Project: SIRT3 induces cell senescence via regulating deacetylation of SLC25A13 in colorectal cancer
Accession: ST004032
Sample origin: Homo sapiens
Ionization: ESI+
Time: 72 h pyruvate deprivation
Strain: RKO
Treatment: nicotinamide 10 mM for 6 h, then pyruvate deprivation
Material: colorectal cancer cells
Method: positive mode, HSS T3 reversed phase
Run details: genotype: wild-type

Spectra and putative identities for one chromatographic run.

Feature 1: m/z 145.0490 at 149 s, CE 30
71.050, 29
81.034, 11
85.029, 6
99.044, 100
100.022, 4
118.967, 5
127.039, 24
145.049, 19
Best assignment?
The ion is C6H9O4+. May be an in-source fragment. Confidence 1.00.
Assigned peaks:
  145.049: C6H9O4+ (precursor)
  127.039: C6H7O3+
  99.044: C5H7O2+
  85.029: C4H5O2+
  81.034: C5H5O+
  71.050: C4H7O+

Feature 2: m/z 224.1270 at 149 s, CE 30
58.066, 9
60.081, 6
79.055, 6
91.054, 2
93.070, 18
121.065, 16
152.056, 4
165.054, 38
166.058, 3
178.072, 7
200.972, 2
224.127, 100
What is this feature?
The ion is C12H18NO3+. Confidence 1.00.
Assigned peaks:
  224.127: C12H18NO3+ (precursor)
  165.054: C9H9O3+
  121.065: C8H9O+
  93.070: C7H9+
  91.054: C7H7+
  79.055: C6H7+
  60.081: C3H10N+
  58.066: C3H8N+

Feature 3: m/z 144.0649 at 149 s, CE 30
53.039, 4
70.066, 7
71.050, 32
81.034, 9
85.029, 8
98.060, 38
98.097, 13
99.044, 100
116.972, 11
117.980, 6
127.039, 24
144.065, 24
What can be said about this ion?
The ion is C6H10NO3+. Confidence 1.00.
Assigned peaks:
  144.065: C6H10NO3+ (precursor)
  127.039: C6H7O3+
  99.044: C5H7O2+
  85.029: C4H5O2+
  81.034: C5H5O+
  71.050: C4H7O+
  53.039: C4H5+

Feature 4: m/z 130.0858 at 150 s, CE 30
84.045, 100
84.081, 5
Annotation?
C6H12NO2+; most likely C6H11NO2 as [M+H]+. No structure assigned. Likely class: Carboxylic acids and derivatives. Confidence 0.92.
Candidates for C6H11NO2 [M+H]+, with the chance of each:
  Pipecolic acid, O=C(O)C1CCCCN1 (0.22)
  something else (0.78)
Assigned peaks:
  84.081: C5H10N+
  84.045: C4H6NO+

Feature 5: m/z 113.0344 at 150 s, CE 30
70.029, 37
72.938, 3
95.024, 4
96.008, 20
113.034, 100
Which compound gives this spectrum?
Neutral formula C4H4N2O2 ([M+H]+); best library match Uracil, SMILES [nH]1ccc(=O)[nH]c1=O.
Assigned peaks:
  113.034: C4H5N2O2+ (precursor)
  96.008: C4H2NO2+
  95.024: C4H3N2O+
  70.029: C3H4NO+

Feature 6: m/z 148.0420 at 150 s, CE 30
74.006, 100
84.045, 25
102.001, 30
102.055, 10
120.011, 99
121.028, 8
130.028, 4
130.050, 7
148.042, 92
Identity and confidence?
The ion is C5H10NO2S+. Likely class: Carboxylic acids and derivatives. Confidence 0.94.
Assigned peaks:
  148.042: C5H10NO2S+ (precursor)
  120.011: C3H6NO2S+
  102.055: C4H8NO2+
  102.001: C3H4NOS+
  84.045: C4H6NO+
  74.006: C2H4NS+

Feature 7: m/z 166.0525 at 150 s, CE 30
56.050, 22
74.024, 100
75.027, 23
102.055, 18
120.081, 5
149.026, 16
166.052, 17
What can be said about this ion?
Level 2: Methionine sulfoxide | C5H11NO3S | [M+H]+ | CS(=O)CCC(N)C(=O)O.
Assigned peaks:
  166.052: C5H12NO3S+ (precursor)
  149.026: C5H9O3S+
  102.055: C4H8NO2+ (*CCC(N)C(=O)O)
  74.024: C2H4NO2+
  56.050: C3H6N+

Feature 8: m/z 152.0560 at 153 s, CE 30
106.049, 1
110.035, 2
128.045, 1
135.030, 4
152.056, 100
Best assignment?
The ion is C5H6N5O+. Confidence 1.00.
Assigned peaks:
  152.056: C5H6N5O+ (precursor)
  135.030: C5H3N4O+
  110.035: C4H4N3O+

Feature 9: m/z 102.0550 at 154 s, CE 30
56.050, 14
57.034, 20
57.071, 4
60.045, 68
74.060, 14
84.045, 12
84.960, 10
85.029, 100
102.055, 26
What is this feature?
The ion is C4H8NO2+. Confidence 0.99.
Assigned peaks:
  102.055: C4H8NO2+ (precursor)
  85.029: C4H5O2+
  84.045: C4H6NO+
  74.060: C3H8NO+
  60.045: C2H6NO+
  57.034: C3H5O+
  56.050: C3H6N+

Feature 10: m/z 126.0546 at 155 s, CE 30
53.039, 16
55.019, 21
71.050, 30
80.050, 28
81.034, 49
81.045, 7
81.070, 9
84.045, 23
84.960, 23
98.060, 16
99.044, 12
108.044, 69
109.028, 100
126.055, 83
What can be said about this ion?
The ion is C6H8NO2+. May be an in-source fragment. Confidence 0.99.
Assigned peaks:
  126.055: C6H8NO2+ (precursor)
  109.028: C6H5O2+
  108.044: C6H6NO+
  99.044: C5H7O2+
  98.060: C5H8NO+
  84.045: C4H6NO+
  81.034: C5H5O+
  80.050: C5H6N+
  71.050: C4H7O+
  55.019: C3H3O+
  53.039: C4H5+

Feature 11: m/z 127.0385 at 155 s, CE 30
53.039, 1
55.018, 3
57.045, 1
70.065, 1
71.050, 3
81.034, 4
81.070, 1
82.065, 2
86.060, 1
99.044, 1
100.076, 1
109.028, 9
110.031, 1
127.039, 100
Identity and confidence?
The ion is C6H7O3+. Confidence 1.00.
Assigned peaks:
  127.039: C6H7O3+ (precursor)
  109.028: C6H5O2+
  99.044: C5H7O2+
  81.034: C5H5O+
  71.050: C4H7O+
  55.018: C3H3O+
  53.039: C4H5+

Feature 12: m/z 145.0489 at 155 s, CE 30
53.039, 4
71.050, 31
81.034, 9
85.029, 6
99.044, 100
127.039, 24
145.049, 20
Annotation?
The ion is C6H9O4+. May be an in-source fragment. Confidence 1.00.
Assigned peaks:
  145.049: C6H9O4+ (precursor)
  127.039: C6H7O3+
  99.044: C5H7O2+
  85.029: C4H5O2+
  81.034: C5H5O+
  71.050: C4H7O+
  53.039: C4H5+

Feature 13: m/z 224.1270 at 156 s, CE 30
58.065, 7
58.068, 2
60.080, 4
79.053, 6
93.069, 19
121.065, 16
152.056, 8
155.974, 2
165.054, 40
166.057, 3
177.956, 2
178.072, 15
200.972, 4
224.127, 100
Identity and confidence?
The ion is C12H18NO3+. Confidence 1.00.
Assigned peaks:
  224.127: C12H18NO3+ (precursor)
  165.054: C9H9O3+
  121.065: C8H9O+
  93.069: C7H9+
  79.053: C6H7+
  60.080: C3H10N+
  58.065: C3H8N+

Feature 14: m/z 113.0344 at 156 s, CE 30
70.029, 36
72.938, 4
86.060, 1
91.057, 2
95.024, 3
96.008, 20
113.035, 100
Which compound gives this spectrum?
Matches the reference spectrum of Uracil. Formula C4H4N2O2, ion [M+H]+, structure O=c1cc[nH]c(=O)[nH]1.
Assigned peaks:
  113.035: C4H5N2O2+ (precursor)
  96.008: C4H2NO2+
  95.024: C4H3N2O+
  70.029: C3H4NO+

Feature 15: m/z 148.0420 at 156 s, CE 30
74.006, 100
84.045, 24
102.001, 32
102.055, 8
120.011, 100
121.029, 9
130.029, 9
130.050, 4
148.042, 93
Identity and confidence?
The ion is C5H10NO2S+. Likely class: Carboxylic acids and derivatives. Confidence 0.94.
Assigned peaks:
  148.042: C5H10NO2S+ (precursor)
  120.011: C3H6NO2S+
  102.055: C4H8NO2+
  102.001: C3H4NOS+
  84.045: C4H6NO+
  74.006: C2H4NS+

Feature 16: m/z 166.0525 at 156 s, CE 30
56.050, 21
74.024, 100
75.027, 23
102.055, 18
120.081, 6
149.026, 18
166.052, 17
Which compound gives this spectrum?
Neutral formula C5H11NO3S ([M+H]+); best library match Methionine sulfoxide, SMILES CS(=O)CCC(N)C(=O)O. (Carboxylic acids and derivatives).
Assigned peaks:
  166.052: C5H12NO3S+ (precursor)
  149.026: C5H9O3S+
  102.055: C4H8NO2+ (*CCC(N)C(=O)O)
  74.024: C2H4NO2+
  56.050: C3H6N+

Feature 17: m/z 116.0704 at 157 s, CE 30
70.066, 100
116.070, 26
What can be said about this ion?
The ion is C5H10NO2+. Likely class: Carboxylic acids and derivatives. Confidence 1.00.
Assigned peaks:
  116.070: C5H10NO2+ (precursor)
  70.066: C4H8N+

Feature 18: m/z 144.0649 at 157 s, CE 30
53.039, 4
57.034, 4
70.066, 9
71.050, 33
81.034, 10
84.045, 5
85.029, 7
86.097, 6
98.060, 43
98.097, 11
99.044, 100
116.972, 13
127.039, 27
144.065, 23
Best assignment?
The ion is C6H10NO3+. Confidence 1.00.
Assigned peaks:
  144.065: C6H10NO3+ (precursor)
  127.039: C6H7O3+
  99.044: C5H7O2+
  85.029: C4H5O2+
  81.034: C5H5O+
  71.050: C4H7O+
  57.034: C3H5O+
  53.039: C4H5+

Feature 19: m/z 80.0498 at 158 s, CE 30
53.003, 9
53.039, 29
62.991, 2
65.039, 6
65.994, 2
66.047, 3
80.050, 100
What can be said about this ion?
Unknown.

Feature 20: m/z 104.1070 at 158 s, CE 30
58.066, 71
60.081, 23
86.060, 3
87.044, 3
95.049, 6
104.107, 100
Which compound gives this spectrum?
The ion is C5H14NO+. Likely class: Organonitrogen compounds. Confidence 1.00.
Assigned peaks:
  104.107: C5H14NO+ (precursor)
  60.081: C3H10N+
  58.066: C3H8N+

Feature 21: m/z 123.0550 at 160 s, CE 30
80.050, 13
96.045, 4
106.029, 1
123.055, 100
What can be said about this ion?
Nicotinamide, NC(=O)c1cccnc1; C6H6N2O, [M+H]+. No standard was run. Likely class: Pyridines and derivatives. Confidence 0.91.
Candidates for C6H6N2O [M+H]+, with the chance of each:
  Nicotinamide, NC(=O)c1cccnc1 (0.91)
  something else (0.09)
Assigned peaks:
  123.055: C6H7N2O+ (precursor)
  106.029: C6H4NO+
  96.045: C5H6NO+
  80.050: C5H6N+

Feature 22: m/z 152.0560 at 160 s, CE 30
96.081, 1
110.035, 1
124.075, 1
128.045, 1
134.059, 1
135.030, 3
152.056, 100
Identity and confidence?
The ion is C5H6N5O+. Confidence 1.00.
Assigned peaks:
  152.056: C5H6N5O+ (precursor)
  135.030: C5H3N4O+
  110.035: C4H4N3O+

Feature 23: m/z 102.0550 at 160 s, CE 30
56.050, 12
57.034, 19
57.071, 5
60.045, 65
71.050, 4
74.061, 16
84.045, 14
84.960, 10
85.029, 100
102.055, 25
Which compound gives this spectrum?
The ion is C4H8NO2+. May be an in-source fragment. Confidence 0.99.
Assigned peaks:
  102.055: C4H8NO2+ (precursor)
  85.029: C4H5O2+
  84.045: C4H6NO+
  74.061: C3H8NO+
  60.045: C2H6NO+
  57.034: C3H5O+
  56.050: C3H6N+

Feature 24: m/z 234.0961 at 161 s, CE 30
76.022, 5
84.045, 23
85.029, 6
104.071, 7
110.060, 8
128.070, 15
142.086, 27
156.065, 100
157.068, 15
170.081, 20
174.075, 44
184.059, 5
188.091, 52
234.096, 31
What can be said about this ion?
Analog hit: a known compound | CC(NC(CCC(=O)O)C(=O)O)C(=O)O | [M+H]+ | delta +14.0157 | +CH2. Formula C9H15NO6, [M+H]+. The formula is firmer than the structure.
Assigned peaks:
  234.096: C9H16NO6+ (precursor)
  188.091: C8H14NO4+
  174.075: C7H12NO4+
  170.081: C8H12NO3+
  156.065: C7H10NO3+
  142.086: C7H12NO2+
  128.070: C6H10NO2+
  110.060: C6H8NO+
  104.071: C4H10NO2+
  85.029: C4H5O2+
  84.045: C4H6NO+

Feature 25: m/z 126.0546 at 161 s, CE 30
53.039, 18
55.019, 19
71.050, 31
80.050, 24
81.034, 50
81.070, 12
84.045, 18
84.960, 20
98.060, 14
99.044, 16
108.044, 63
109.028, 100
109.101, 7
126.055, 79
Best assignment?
The ion is C6H8NO2+. Confidence 0.99.
Assigned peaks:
  126.055: C6H8NO2+ (precursor)
  109.028: C6H5O2+
  108.044: C6H6NO+
  99.044: C5H7O2+
  98.060: C5H8NO+
  84.045: C4H6NO+
  81.034: C5H5O+
  80.050: C5H6N+
  71.050: C4H7O+
  55.019: C3H3O+
  53.039: C4H5+

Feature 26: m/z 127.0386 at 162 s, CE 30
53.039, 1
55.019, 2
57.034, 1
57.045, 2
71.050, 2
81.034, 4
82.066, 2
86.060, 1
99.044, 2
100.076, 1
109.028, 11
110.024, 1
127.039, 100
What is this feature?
The ion is C6H7O3+. Confidence 1.00.
Assigned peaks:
  127.039: C6H7O3+ (precursor)
  109.028: C6H5O2+
  99.044: C5H7O2+
  81.034: C5H5O+
  71.050: C4H7O+
  57.034: C3H5O+
  55.019: C3H3O+
  53.039: C4H5+

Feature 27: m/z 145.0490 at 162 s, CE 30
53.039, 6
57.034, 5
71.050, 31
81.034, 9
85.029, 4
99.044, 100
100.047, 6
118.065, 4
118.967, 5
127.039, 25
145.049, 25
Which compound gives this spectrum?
The ion is C6H9O4+. Confidence 1.00.
Assigned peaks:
  145.049: C6H9O4+ (precursor)
  127.039: C6H7O3+
  99.044: C5H7O2+
  85.029: C4H5O2+
  81.034: C5H5O+
  71.050: C4H7O+
  57.034: C3H5O+
  53.039: C4H5+

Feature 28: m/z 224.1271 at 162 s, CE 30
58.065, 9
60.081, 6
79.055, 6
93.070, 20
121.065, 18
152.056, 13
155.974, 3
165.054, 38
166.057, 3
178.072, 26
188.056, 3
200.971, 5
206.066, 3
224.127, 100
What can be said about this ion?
The ion is C12H18NO3+. Confidence 1.00.
Assigned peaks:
  224.127: C12H18NO3+ (precursor)
  165.054: C9H9O3+
  121.065: C8H9O+
  93.070: C7H9+
  79.055: C6H7+
  60.081: C3H10N+
  58.065: C3H8N+

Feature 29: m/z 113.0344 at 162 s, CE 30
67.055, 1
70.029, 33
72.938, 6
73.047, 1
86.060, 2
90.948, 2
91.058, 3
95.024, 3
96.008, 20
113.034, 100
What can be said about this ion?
[M+H]+ of Uracil (C4H4N2O2); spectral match. O=c1cc[nH]c(=O)[nH]1. (Organoheterocyclic compounds > Diazines).
Assigned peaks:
  113.034: C4H5N2O2+ (precursor)
  96.008: C4H2NO2+
  95.024: C4H3N2O+
  70.029: C3H4NO+

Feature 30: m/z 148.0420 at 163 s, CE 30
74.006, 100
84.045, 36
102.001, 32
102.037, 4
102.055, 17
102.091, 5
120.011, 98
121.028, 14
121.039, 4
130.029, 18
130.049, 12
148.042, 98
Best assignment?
The ion is C5H10NO2S+. Likely class: Carboxylic acids and derivatives. Confidence 0.94.
Assigned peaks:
  148.042: C5H10NO2S+ (precursor)
  120.011: C3H6NO2S+
  102.055: C4H8NO2+
  102.037: C4H8NS+
  102.001: C3H4NOS+
  84.045: C4H6NO+
  74.006: C2H4NS+

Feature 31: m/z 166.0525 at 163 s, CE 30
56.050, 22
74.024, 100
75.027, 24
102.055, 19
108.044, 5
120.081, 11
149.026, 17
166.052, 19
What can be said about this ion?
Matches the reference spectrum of Methionine sulfoxide. Formula C5H11NO3S, ion [M+H]+, structure CS(=O)CCC(N)C(=O)O.
Assigned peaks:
  166.052: C5H12NO3S+ (precursor)
  149.026: C5H9O3S+
  102.055: C4H8NO2+ (*CCC(N)C(=O)O)
  74.024: C2H4NO2+
  56.050: C3H6N+

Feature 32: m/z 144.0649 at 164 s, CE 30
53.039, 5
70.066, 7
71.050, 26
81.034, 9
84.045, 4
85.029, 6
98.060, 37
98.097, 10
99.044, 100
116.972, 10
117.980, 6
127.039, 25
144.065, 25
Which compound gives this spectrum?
The ion is C6H10NO3+. May be an in-source fragment. Confidence 1.00.
Assigned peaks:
  144.065: C6H10NO3+ (precursor)
  127.039: C6H7O3+
  99.044: C5H7O2+
  85.029: C4H5O2+
  81.034: C5H5O+
  71.050: C4H7O+
  53.039: C4H5+

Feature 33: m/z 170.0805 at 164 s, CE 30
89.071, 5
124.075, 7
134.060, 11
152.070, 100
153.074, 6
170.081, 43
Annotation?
Level 3: related to the [M+H]+ ion of 2-Amino-3-methoxybenzoic acid, COc1cccc(C(=O)O)c1N, with +H2 (+2.0157 Da). Ion C8H12NO3+, neutral C8H11NO3. Treat the relationship as a lead only.
Assigned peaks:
  170.081: C8H12NO3+ (precursor)
  152.070: C8H10NO2+
  124.075: C7H10NO+
